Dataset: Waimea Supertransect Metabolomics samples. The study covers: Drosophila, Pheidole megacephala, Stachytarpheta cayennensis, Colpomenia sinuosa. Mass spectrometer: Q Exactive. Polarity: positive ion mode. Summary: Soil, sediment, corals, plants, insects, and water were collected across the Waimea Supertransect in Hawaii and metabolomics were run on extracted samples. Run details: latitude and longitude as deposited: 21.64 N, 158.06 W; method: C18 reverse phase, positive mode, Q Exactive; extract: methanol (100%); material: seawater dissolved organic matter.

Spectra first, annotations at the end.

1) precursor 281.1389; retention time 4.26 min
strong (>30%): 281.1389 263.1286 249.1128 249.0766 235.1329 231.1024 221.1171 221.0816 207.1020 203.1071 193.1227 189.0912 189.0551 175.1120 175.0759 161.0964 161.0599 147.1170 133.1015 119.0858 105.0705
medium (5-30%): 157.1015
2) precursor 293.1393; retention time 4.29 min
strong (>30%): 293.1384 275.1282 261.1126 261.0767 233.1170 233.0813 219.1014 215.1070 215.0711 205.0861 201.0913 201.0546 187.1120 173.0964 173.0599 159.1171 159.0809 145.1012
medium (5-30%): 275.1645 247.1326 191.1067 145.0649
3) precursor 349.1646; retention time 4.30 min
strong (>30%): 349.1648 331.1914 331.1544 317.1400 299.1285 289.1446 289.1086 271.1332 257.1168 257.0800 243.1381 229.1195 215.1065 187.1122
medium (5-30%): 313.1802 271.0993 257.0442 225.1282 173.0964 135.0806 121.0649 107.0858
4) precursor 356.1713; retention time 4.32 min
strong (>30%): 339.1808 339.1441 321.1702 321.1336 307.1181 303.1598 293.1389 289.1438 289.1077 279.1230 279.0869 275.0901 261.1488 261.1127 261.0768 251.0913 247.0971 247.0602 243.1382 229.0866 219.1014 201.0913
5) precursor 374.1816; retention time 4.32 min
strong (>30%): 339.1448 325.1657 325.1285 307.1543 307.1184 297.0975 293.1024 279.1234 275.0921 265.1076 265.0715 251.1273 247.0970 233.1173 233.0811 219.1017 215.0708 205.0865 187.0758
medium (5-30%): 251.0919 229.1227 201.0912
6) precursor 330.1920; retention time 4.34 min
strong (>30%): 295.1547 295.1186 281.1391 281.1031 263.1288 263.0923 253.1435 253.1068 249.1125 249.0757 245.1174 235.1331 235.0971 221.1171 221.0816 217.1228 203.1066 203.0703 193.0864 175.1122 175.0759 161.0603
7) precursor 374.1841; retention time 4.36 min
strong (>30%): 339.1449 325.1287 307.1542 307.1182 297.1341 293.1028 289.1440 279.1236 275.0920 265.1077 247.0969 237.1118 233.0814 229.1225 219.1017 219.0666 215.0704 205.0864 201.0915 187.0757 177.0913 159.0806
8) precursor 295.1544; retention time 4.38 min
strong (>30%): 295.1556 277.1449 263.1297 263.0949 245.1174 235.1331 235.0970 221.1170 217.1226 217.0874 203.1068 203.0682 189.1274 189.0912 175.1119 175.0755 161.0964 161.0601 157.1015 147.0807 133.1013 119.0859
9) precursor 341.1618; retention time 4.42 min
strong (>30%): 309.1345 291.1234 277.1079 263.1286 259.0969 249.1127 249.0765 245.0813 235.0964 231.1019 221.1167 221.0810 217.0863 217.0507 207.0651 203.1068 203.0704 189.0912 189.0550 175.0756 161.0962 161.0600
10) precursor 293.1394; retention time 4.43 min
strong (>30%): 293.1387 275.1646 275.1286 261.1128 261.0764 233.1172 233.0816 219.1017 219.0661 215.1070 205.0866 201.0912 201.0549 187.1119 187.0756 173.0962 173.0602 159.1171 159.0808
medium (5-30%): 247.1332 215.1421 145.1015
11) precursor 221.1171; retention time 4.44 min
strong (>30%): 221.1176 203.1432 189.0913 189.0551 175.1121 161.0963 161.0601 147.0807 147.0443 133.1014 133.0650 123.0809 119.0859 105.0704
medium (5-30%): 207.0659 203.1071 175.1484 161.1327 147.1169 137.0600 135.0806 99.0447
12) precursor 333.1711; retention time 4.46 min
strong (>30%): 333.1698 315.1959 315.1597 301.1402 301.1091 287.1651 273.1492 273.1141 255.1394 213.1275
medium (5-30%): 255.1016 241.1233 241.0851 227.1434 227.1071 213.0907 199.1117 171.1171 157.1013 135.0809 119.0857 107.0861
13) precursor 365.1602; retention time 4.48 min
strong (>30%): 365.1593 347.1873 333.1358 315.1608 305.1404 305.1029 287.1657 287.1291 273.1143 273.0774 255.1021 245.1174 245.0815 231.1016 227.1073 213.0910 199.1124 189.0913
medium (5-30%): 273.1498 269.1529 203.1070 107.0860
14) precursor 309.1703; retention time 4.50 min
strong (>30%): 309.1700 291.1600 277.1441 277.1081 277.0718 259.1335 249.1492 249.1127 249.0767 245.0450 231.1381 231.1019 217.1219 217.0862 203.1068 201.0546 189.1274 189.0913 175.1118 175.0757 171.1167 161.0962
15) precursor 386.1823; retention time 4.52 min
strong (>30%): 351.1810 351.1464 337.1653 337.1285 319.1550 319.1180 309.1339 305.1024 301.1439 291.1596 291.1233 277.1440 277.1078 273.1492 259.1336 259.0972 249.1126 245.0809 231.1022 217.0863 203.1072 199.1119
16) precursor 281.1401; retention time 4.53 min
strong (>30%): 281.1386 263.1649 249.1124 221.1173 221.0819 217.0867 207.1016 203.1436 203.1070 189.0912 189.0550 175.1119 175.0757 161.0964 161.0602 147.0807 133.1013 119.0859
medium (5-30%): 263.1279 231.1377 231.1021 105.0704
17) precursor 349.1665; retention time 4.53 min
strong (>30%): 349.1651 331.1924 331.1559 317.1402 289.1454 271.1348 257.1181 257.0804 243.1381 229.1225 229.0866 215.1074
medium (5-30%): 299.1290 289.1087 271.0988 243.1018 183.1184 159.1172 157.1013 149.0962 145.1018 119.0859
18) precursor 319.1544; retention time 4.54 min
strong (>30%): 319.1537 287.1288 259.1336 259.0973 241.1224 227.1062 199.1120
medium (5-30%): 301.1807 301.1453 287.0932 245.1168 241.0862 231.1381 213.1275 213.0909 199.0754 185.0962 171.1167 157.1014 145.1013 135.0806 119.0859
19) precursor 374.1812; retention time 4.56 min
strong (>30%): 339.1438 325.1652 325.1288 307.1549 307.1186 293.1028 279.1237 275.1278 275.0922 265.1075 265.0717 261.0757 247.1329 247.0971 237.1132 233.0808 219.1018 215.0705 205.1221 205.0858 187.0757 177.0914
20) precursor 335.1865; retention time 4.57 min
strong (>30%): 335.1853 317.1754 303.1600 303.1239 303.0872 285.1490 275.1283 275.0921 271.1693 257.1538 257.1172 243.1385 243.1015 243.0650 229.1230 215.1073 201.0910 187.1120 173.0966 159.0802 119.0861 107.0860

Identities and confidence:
1 (281.1389): Composition C15H21O5+; not identified further.
Peak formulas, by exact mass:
- 105.0705 C8H9+
- 119.0858 C9H11+
- 133.1015 C10H13+
- 147.1170 C11H15+
- 157.1015 C12H13+
- 161.0599 C10H9O2+
- 161.0964 C11H13O+
- 175.0759 C11H11O2+
- 175.1120 C12H15O+
- 189.0912 C12H13O2+
- 193.1227 C12H17O2+
- 203.1071 C13H15O2+
- 207.1020 C12H15O3+
- 221.0816 C12H13O4+
- 221.1171 C13H17O3+
- 231.1024 C14H15O3+
- 235.1329 C14H19O3+
- 249.1128 C14H17O4+
- 263.1286 C15H19O4+
- 281.1389 precursor
2 (293.1393): Composition C16H21O5+; not identified further.
Peak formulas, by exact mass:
- 145.0649 C10H9O+
- 145.1012 C11H13+
- 159.0809 C11H11O+
- 159.1171 C12H15+
- 173.0599 C11H9O2+
- 173.0964 C12H13O+
- 187.1120 C13H15O+
- 191.1067 C12H15O2+
- 201.0913 C13H13O2+
- 205.0861 C12H13O3+
- 215.0711 C13H11O3+
- 215.1070 C14H15O2+
- 219.1014 C13H15O3+
- 233.0813 C13H13O4+
- 233.1170 C14H17O3+
- 247.1326 C15H19O3+
- 261.1126 C15H17O4+
- 275.1282 C16H19O4+
- 293.1384 precursor
3 (349.1646): Composition C19H25O6+; not identified further.
Peak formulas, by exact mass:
- 107.0858 C8H11+
- 121.0649 C8H9O+
- 135.0806 C9H11O+
- 173.0964 C12H13O+
- 187.1122 C13H15O+
- 215.1065 C14H15O2+
- 225.1282 C16H17O+
- 243.1381 C16H19O2+
- 257.1168 C16H17O3+
- 271.0993 C16H15O4+
- 271.1332 C17H19O3+
- 289.1086 C16H17O5+
- 289.1446 C17H21O4+
- 299.1285 C18H19O4+
- 317.1400 C18H21O5+
- 331.1544 C19H23O5+
- 349.1648 precursor
4 (356.1713): Ion C17H26NO7+, likely [M+NH4]+ of C17H22O7; structure open.
Peak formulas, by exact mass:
- 219.1014 C13H15O3+
- 229.0866 C14H13O3+
- 243.1382 C16H19O2+
- 247.0971 C14H15O4+
- 251.0913 C13H15O5+
- 261.0768 C14H13O5+
- 261.1127 C15H17O4+
- 261.1488 C16H21O3+
- 279.0869 C14H15O6+
- 279.1230 C15H19O5+
- 289.1077 C16H17O5+
- 293.1389 C16H21O5+
- 307.1181 C16H19O6+
- 321.1336 C17H21O6+
- 339.1441 C17H23O7+
5 (374.1816): Ion C17H28NO8+, likely [M+NH4]+ of C17H24O8; structure open.
Peak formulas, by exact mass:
- 187.0758 C12H11O2+
- 201.0912 C13H13O2+
- 205.0865 C12H13O3+
- 229.1227 C15H17O2+
- 233.1173 C14H17O3+
- 247.0970 C14H15O4+
- 251.1273 C14H19O4+
- 265.1076 C14H17O5+
- 275.0921 C15H15O5+
- 279.1234 C15H19O5+
- 293.1024 C15H17O6+
- 297.0975 C14H17O7+
- 307.1184 C16H19O6+
- 325.1285 C16H21O7+
- 339.1448 C17H23O7+
6 (330.1920): Ion C16H28NO6+, likely [M+NH4]+ of C16H24O6; structure open.
Peak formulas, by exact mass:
- 161.0603 C10H9O2+
- 175.0759 C11H11O2+
- 175.1122 C12H15O+
- 203.1066 C13H15O2+
- 217.1228 C14H17O2+
- 221.1171 C13H17O3+
- 235.0971 C13H15O4+
- 235.1331 C14H19O3+
- 245.1174 C15H17O3+
- 249.1125 C14H17O4+
- 253.1068 C13H17O5+
- 253.1435 C14H21O4+
- 263.1288 C15H19O4+
- 281.1391 C15H21O5+
- 295.1547 C16H23O5+
7 (374.1841): Ion C17H28NO8+, likely [M+NH4]+ of C17H24O8; structure open.
Peak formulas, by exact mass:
- 159.0806 C11H11O+
- 177.0913 C11H13O2+
- 187.0757 C12H11O2+
- 201.0915 C13H13O2+
- 205.0864 C12H13O3+
- 229.1225 C15H17O2+
- 237.1118 C13H17O4+
- 247.0969 C14H15O4+
- 265.1077 C14H17O5+
- 275.0920 C15H15O5+
- 279.1236 C15H19O5+
- 293.1028 C15H17O6+
- 297.1341 C15H21O6+
- 307.1182 C16H19O6+
- 325.1287 C16H21O7+
- 339.1449 C17H23O7+
8 (295.1544): Composition C16H23O5+; not identified further.
Peak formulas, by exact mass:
- 119.0859 C9H11+
- 133.1013 C10H13+
- 147.0807 C10H11O+
- 157.1015 C12H13+
- 161.0601 C10H9O2+
- 161.0964 C11H13O+
- 175.0755 C11H11O2+
- 175.1119 C12H15O+
- 189.0912 C12H13O2+
- 189.1274 C13H17O+
- 203.1068 C13H15O2+
- 217.0874 C13H13O3+
- 217.1226 C14H17O2+
- 221.1170 C13H17O3+
- 235.0970 C13H15O4+
- 235.1331 C14H19O3+
- 245.1174 C15H17O3+
- 263.1297 C15H19O4+
- 277.1449 C16H21O4+
- 295.1556 precursor
9 (341.1618): Ion C17H25O7+, likely [M+H]+ of C17H24O7; structure open.
Peak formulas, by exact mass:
- 161.0600 C10H9O2+
- 161.0962 C11H13O+
- 175.0756 C11H11O2+
- 189.0912 C12H13O2+
- 203.1068 C13H15O2+
- 207.0651 C11H11O4+
- 221.0810 C12H13O4+
- 221.1167 C13H17O3+
- 231.1019 C14H15O3+
- 235.0964 C13H15O4+
- 245.0813 C14H13O4+
- 249.1127 C14H17O4+
- 259.0969 C15H15O4+
- 263.1286 C15H19O4+
- 277.1079 C15H17O5+
- 291.1234 C16H19O5+
- 309.1345 C16H21O6+
10 (293.1394): Composition C16H21O5+; not identified further.
Peak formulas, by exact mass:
- 145.1015 C11H13+
- 159.0808 C11H11O+
- 159.1171 C12H15+
- 173.0602 C11H9O2+
- 173.0962 C12H13O+
- 187.0756 C12H11O2+
- 187.1119 C13H15O+
- 201.0912 C13H13O2+
- 205.0866 C12H13O3+
- 215.1070 C14H15O2+
- 219.0661 C12H11O4+
- 219.1017 C13H15O3+
- 233.0816 C13H13O4+
- 233.1172 C14H17O3+
- 247.1332 C15H19O3+
- 261.1128 C15H17O4+
- 275.1286 C16H19O4+
- 293.1387 precursor
11 (221.1171): Composition C13H17O3+; not identified further.
Peak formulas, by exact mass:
- 99.0447 C5H7O2+
- 105.0704 C8H9+
- 119.0859 C9H11+
- 123.0809 C8H11O+
- 133.0650 C9H9O+
- 133.1014 C10H13+
- 135.0806 C9H11O+
- 137.0600 C8H9O2+
- 147.0443 C9H7O2+
- 147.0807 C10H11O+
- 147.1169 C11H15+
- 161.0601 C10H9O2+
- 161.0963 C11H13O+
- 175.1121 C12H15O+
- 189.0913 C12H13O2+
- 203.1071 C13H15O2+
- 221.1176 precursor
12 (333.1711): Composition C19H25O5+; not identified further.
Peak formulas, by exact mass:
- 107.0861 C8H11+
- 119.0857 C9H11+
- 135.0809 C9H11O+
- 157.1013 C12H13+
- 171.1171 C13H15+
- 199.1117 C14H15O+
- 213.0907 C14H13O2+
- 213.1275 C15H17O+
- 227.1071 C15H15O2+
- 227.1434 C16H19O+
- 241.1233 C16H17O2+
- 255.1016 C16H15O3+
- 255.1394 C17H19O2+
- 273.1141 C16H17O4+
- 273.1492 C17H21O3+
- 287.1651 C18H23O3+
- 315.1597 C19H23O4+
- 333.1698 precursor
13 (365.1602): Composition C19H25O7+; not identified further.
Peak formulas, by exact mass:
- 107.0860 C8H11+
- 189.0913 C12H13O2+
- 199.1124 C14H15O+
- 203.1070 C13H15O2+
- 213.0910 C14H13O2+
- 227.1073 C15H15O2+
- 231.1016 C14H15O3+
- 245.0815 C14H13O4+
- 245.1174 C15H17O3+
- 255.1021 C16H15O3+
- 273.1143 C16H17O4+
- 273.1498 C17H21O3+
- 287.1291 C17H19O4+
- 287.1657 C18H23O3+
- 305.1029 C16H17O6+
- 305.1404 C17H21O5+
- 333.1358 C18H21O6+
- 365.1593 precursor
14 (309.1703): Composition C17H25O5+; not identified further.
Peak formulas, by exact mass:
- 161.0962 C11H13O+
- 171.1167 C13H15+
- 175.0757 C11H11O2+
- 175.1118 C12H15O+
- 189.0913 C12H13O2+
- 189.1274 C13H17O+
- 203.1068 C13H15O2+
- 217.1219 C14H17O2+
- 231.1019 C14H15O3+
- 231.1381 C15H19O2+
- 249.1127 C14H17O4+
- 249.1492 C15H21O3+
- 259.1335 C16H19O3+
- 277.1441 C16H21O4+
- 291.1600 C17H23O4+
- 309.1700 precursor
15 (386.1823): Composition C18H28NO8+; not identified further.
Peak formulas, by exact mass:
- 199.1119 C14H15O+
- 203.1072 C13H15O2+
- 249.1126 C14H17O4+
- 259.0972 C15H15O4+
- 259.1336 C16H19O3+
- 273.1492 C17H21O3+
- 277.1078 C15H17O5+
- 277.1440 C16H21O4+
- 291.1233 C16H19O5+
- 291.1596 C17H23O4+
- 305.1024 C16H17O6+
- 309.1339 C16H21O6+
- 319.1180 C17H19O6+
- 337.1285 C17H21O7+
- 351.1464 C18H23O7+
16 (281.1401): Composition C15H21O5+; not identified further.
Peak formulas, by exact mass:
- 105.0704 C8H9+
- 119.0859 C9H11+
- 133.1013 C10H13+
- 147.0807 C10H11O+
- 161.0602 C10H9O2+
- 161.0964 C11H13O+
- 175.0757 C11H11O2+
- 175.1119 C12H15O+
- 189.0912 C12H13O2+
- 203.1070 C13H15O2+
- 203.1436 C14H19O+
- 207.1016 C12H15O3+
- 217.0867 C13H13O3+
- 221.0819 C12H13O4+
- 221.1173 C13H17O3+
- 231.1021 C14H15O3+
- 249.1124 C14H17O4+
- 263.1279 C15H19O4+
- 281.1386 precursor
17 (349.1665): Composition C19H25O6+; not identified further.
Peak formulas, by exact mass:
- 119.0859 C9H11+
- 145.1018 C11H13+
- 149.0962 C10H13O+
- 157.1013 C12H13+
- 159.1172 C12H15+
- 183.1184 C14H15+
- 215.1074 C14H15O2+
- 229.0866 C14H13O3+
- 229.1225 C15H17O2+
- 243.1018 C15H15O3+
- 243.1381 C16H19O2+
- 257.1181 C16H17O3+
- 271.0988 C16H15O4+
- 271.1348 C17H19O3+
- 289.1087 C16H17O5+
- 289.1454 C17H21O4+
- 299.1290 C18H19O4+
- 317.1402 C18H21O5+
- 331.1559 C19H23O5+
- 349.1651 precursor
18 (319.1544): Composition C18H23O5+; not identified further.
Peak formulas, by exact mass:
- 119.0859 C9H11+
- 135.0806 C9H11O+
- 145.1013 C11H13+
- 157.1014 C12H13+
- 171.1167 C13H15+
- 185.0962 C13H13O+
- 199.0754 C13H11O2+
- 199.1120 C14H15O+
- 213.0909 C14H13O2+
- 213.1275 C15H17O+
- 227.1062 C15H15O2+
- 231.1381 C15H19O2+
- 241.0862 C15H13O3+
- 241.1224 C16H17O2+
- 245.1168 C15H17O3+
- 259.0973 C15H15O4+
- 259.1336 C16H19O3+
- 287.1288 C17H19O4+
- 301.1453 C18H21O4+
- 319.1537 precursor
19 (374.1812): Ion C17H28NO8+, likely [M+NH4]+ of C17H24O8; structure open.
Peak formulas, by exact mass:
- 177.0914 C11H13O2+
- 187.0757 C12H11O2+
- 205.0858 C12H13O3+
- 205.1221 C13H17O2+
- 237.1132 C13H17O4+
- 247.0971 C14H15O4+
- 247.1329 C15H19O3+
- 261.0757 C14H13O5+
- 265.1075 C14H17O5+
- 275.0922 C15H15O5+
- 275.1278 C16H19O4+
- 279.1237 C15H19O5+
- 293.1028 C15H17O6+
- 307.1186 C16H19O6+
- 325.1288 C16H21O7+
- 339.1438 C17H23O7+
20 (335.1865): Composition C19H27O5+; not identified further.
Peak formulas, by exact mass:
- 107.0860 C8H11+
- 119.0861 C9H11+
- 159.0802 C11H11O+
- 173.0966 C12H13O+
- 187.1120 C13H15O+
- 201.0910 C13H13O2+
- 215.1073 C14H15O2+
- 229.1230 C15H17O2+
- 243.1385 C16H19O2+
- 257.1172 C16H17O3+
- 257.1538 C17H21O2+
- 271.1693 C18H23O2+
- 275.1283 C16H19O4+
- 285.1490 C18H21O3+
- 303.1600 C18H23O4+
- 317.1754 C19H25O4+
- 335.1853 precursor
